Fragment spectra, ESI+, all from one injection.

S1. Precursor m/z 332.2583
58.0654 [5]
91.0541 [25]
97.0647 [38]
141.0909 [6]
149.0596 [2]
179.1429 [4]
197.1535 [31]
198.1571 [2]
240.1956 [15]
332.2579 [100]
The ion is C21H34NO2+. Observed at 4.3 min.
Peak assignments: 58.0654 C3H8N+; 91.0541 C7H7+; 97.0647 C6H9O+; 141.0909 C8H13O2+ (loss of C13H21N); 149.0596 C9H9O2+ (loss of C12H25N); 179.1429 C12H19O+ (loss of C9H15NO); 197.1535 C12H21O2+ (loss of C9H13N); 240.1956 C14H26NO2+ (loss of C7H8); 332.2579 C21H34NO2+ precursor

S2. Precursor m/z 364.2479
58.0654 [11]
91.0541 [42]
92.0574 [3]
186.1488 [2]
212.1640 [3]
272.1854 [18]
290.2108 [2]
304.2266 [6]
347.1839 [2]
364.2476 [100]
The ion is C21H34NO4+. Observed at 3.9 min.
Peak assignments: 58.0654 C3H8N+; 91.0541 C7H7+; 186.1488 C10H20NO2+ (loss of C11H14O2); 212.1640 C12H22NO2+ (loss of C9H12O2); 272.1854 C14H26NO4+ (loss of C7H8); 290.2108 C18H28NO2+ (loss of C3H6O2); 304.2266 C19H30NO2+ (loss of C2H4O2); 364.2476 C21H34NO4+ precursor

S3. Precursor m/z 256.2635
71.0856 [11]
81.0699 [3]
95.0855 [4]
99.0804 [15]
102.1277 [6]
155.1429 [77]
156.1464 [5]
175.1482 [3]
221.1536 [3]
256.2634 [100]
The ion is C16H34NO+. Observed at 4.3 min.
Peak assignments: 71.0856 C5H11+ (loss of C11H23NO); 81.0699 C6H9+ (loss of C10H25NO); 95.0855 C7H11+ (loss of C9H23NO); 99.0804 C6H11O+ (loss of C10H23N); 102.1277 C6H16N+ (loss of C10H18O); 155.1429 C10H19O+ (loss of C6H15N); 256.2634 C16H34NO+ precursor

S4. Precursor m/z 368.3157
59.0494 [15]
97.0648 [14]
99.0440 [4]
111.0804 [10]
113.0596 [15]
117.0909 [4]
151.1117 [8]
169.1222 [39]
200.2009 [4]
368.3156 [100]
Tentative composition C22H42NO3+. Observed at 4.1 min.
Peak assignments: 59.0494 C3H7O+; 97.0648 C6H9O+; 99.0440 C5H7O2+; 111.0804 C7H11O+; 113.0596 C6H9O2+; 117.0909 C6H13O2+; 151.1117 C10H15O+; 169.1222 C10H17O2+ (loss of C12H25NO); 200.2009 C12H26NO+ (loss of C10H16O2); 368.3156 C22H42NO3+ precursor

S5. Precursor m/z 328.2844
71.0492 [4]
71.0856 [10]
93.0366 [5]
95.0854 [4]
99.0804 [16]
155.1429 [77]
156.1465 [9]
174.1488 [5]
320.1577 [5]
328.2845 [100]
The ion is C19H38NO3+. Observed at 4.1 min.
Peak assignments: 71.0492 C4H7O+; 71.0856 C5H11+; 95.0854 C7H11+; 99.0804 C6H11O+; 155.1429 C10H19O+ (loss of C9H19NO2); 174.1488 C9H20NO2+ (loss of C10H18O); 328.2845 C19H38NO3+ precursor

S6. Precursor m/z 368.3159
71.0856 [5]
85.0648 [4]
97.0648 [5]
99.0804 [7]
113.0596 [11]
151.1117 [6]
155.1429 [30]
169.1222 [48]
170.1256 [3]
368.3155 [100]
The ion is C22H42NO3+. Observed at 4.3 min.
Peak assignments: 71.0856 C5H11+; 85.0648 C5H9O+; 97.0648 C6H9O+; 99.0804 C6H11O+; 113.0596 C6H9O2+; 151.1117 C10H15O+; 155.1429 C10H19O+; 169.1222 C10H17O2+ (loss of C12H25NO); 368.3155 C22H42NO3+ precursor

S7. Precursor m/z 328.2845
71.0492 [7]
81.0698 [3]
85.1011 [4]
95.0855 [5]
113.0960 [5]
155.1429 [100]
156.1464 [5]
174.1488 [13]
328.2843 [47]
The ion is C19H38NO3+. Observed at 4.3 min.
Peak assignments: 71.0492 C4H7O+; 95.0855 C7H11+; 113.0960 C7H13O+; 155.1429 C10H19O+ (loss of C9H19NO2); 174.1488 C9H20NO2+ (loss of C10H18O); 328.2843 C19H38NO3+ precursor

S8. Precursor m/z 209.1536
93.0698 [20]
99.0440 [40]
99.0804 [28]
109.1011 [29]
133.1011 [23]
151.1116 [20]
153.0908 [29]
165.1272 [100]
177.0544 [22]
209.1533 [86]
The ion is C13H21O2+. Observed at 3.9 min.
Peak assignments: 93.0698 C7H9+ (loss of C6H12O2); 99.0440 C5H7O2+ (loss of C8H14); 99.0804 C6H11O+ (loss of C7H10O); 109.1011 C8H13+ (loss of C5H8O2); 133.1011 C10H13+ (loss of C3H8O2); 151.1116 C10H15O+ (loss of C3H6O); 153.0908 C9H13O2+ (loss of C4H8); 165.1272 C11H17O+ (loss of C2H4O); 209.1533 C13H21O2+ precursor

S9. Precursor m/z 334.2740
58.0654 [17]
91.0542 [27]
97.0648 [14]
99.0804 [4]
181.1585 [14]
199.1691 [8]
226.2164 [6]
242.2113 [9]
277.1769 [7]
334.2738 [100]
The ion is C21H36NO2+. Observed at 4.4 min.
Peak assignments: 58.0654 C3H8N+; 91.0542 C7H7+; 97.0648 C6H9O+; 99.0804 C6H11O+; 181.1585 C12H21O+ (loss of C9H15NO); 199.1691 C12H23O2+ (loss of C9H13N); 226.2164 C14H28NO+ (loss of C7H8O); 242.2113 C14H28NO2+ (loss of C7H8); 334.2738 C21H36NO2+ precursor

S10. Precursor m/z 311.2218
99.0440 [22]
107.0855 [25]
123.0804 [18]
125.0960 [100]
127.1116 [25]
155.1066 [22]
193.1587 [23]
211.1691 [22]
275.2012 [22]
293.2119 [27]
The ion is C18H31O4+. Observed at 4.3 min.
Peak assignments: 99.0440 C5H7O2+; 107.0855 C8H11+; 123.0804 C8H11O+ (loss of C10H20O3); 125.0960 C8H13O+ (loss of C10H18O3); 127.1116 C8H15O+ (loss of C10H16O3); 155.1066 C9H15O2+ (loss of C9H16O2); 193.1587 C13H21O+ (loss of C5H10O3); 211.1691 C13H23O2+ (loss of C5H8O2); 275.2012 C18H27O2+ (loss of 2 H2O); 293.2119 C18H29O3+ (loss of H2O)

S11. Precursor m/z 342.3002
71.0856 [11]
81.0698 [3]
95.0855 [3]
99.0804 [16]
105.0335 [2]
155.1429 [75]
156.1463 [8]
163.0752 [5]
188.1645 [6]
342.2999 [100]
Tentative composition C20H40NO3+. Observed at 4.3 min.
Peak assignments: 71.0856 C5H11+; 99.0804 C6H11O+; 155.1429 C10H19O+ (loss of C10H21NO2); 188.1645 C10H22NO2+ (loss of C10H18O); 342.2999 C20H40NO3+ precursor

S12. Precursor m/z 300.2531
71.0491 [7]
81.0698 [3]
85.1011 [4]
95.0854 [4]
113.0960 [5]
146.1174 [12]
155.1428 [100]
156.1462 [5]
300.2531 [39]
The ion is C17H34NO3+. Observed at 4.0 min.
Peak assignments: 71.0491 C4H7O+; 95.0854 C7H11+; 113.0960 C7H13O+ (loss of C10H21NO2); 146.1174 C7H16NO2+ (loss of C10H18O); 155.1428 C10H19O+ (loss of C7H15NO2); 300.2531 C17H34NO3+ precursor

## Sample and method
Source given for the study: built environment
Acquired on: Q Exactive
Run details: method: C18 positive ESI Q Exactive Plus; material: plastic surface swab; surface location: water_fountain; setting: research building; extract: 50% ethanol
Project: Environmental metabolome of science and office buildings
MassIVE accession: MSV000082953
